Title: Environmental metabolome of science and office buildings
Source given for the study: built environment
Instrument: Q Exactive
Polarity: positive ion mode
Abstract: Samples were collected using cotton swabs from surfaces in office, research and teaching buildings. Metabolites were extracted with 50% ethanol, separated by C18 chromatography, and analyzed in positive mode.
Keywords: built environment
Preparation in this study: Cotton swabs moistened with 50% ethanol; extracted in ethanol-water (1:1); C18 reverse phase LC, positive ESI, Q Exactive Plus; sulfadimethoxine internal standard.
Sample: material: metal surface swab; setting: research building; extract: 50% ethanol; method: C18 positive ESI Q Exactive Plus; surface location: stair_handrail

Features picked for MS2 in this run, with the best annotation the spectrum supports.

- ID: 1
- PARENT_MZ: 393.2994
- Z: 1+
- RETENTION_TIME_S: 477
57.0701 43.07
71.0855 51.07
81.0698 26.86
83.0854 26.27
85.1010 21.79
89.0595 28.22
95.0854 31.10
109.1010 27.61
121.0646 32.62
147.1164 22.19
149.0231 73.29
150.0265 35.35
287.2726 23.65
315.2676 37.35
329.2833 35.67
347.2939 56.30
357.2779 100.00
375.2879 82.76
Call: The ion is C24H41O4+. (p = 0.99).
Chance of each structure for C24H40O4 [M+H]+: 0.07 1,2-dioctylcyclohexa-3,5-diene-1,2-dicarboxylic acid, CCCCCCCCC1(C(=O)O)C=CC=CC1(CCCCCCCC)C(=O)O; 0.05 CCCCC(CC)CC1(C(=O)O)C=CC=CC1(CC(CC)CCCC)C(=O)O; 0.05 CC(C)CCCCCC1(C(=O)O)C=CC=CC1(CCCCCC(C)C)C(=O)O; 0.83 not listed

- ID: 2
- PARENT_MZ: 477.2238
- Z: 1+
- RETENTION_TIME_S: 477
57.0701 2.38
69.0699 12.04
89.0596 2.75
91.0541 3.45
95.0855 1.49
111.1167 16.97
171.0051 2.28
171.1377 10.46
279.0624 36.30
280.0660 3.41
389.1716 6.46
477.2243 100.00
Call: Fragment formulas: 389.1716 C23H26NaO4+, 279.0624 C15H12NaO4+, 171.1377 C10H19O2+, 111.1167 C8H15+, 91.0541 C7H7+, 69.0699 C5H9+. Likely formula C27H34O6 ([M+Na]+, ion C27H34NaO6+). (p = 0.94).
Chance of each structure for C27H34O6 [M+Na]+: 0.52 CC(C)C(=O)OCC(C)(C)C(OC(=O)c1ccccc1C(=O)OCc1ccccc1)C(C)C; 0.06 CCCC(=O)OCC(C)(C)C(OC(=O)c1ccccc1C(=O)OCc1ccccc1)C(C)C; 0.42 not listed

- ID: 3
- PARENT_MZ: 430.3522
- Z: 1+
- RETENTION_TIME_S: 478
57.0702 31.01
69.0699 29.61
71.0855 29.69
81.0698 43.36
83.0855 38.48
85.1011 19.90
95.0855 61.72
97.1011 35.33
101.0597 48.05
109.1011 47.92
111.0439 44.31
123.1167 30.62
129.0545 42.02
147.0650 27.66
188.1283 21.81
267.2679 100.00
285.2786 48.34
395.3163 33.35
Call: The ion is C24H48NO5+. (p = 0.97)

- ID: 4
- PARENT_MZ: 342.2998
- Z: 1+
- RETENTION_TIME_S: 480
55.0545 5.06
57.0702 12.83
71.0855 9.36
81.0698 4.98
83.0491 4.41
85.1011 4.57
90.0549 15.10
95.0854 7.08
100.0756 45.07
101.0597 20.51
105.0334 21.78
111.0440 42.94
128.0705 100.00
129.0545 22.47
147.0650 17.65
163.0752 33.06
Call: Peaks explained: 129.0545 C6H9O3+, 128.0705 C6H10NO2+, 111.0440 C6H7O2+, 105.0334 C7H5O+, 101.0597 C5H9O2+, 100.0756 C5H10NO+. The ion is C20H40NO3+. (p = 0.94)

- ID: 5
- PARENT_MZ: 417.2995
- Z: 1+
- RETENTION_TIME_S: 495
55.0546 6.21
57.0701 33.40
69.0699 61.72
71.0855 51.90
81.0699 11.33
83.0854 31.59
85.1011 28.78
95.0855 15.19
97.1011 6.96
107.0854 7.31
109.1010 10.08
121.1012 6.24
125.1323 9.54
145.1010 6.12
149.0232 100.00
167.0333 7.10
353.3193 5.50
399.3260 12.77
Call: Best ion formula, uncertain: C26H41O4+. (p = 0.57)

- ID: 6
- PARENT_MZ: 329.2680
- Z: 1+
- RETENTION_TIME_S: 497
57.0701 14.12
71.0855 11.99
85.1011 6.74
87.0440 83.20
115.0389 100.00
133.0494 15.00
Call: Likely formula C19H36O4 ([M+H]+, ion C19H37O4+). (p = 0.96)

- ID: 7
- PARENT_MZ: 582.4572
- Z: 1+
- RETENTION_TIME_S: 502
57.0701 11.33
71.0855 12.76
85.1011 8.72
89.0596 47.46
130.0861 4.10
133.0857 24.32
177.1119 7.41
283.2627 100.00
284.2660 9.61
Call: The ion is C30H64NO9+. (p = 0.98)

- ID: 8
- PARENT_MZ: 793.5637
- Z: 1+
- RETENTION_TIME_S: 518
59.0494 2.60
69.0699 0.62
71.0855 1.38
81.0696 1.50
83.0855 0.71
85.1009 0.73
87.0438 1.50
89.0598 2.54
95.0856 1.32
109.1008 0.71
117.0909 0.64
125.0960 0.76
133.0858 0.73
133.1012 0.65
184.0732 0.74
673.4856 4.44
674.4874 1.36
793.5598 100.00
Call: Likely formula C40H82O13 ([M+Na]+, ion C40H82NaO13+). Likely class: Organooxygen compounds. Another ion of the same compound would help confirm this. (p = 0.92)
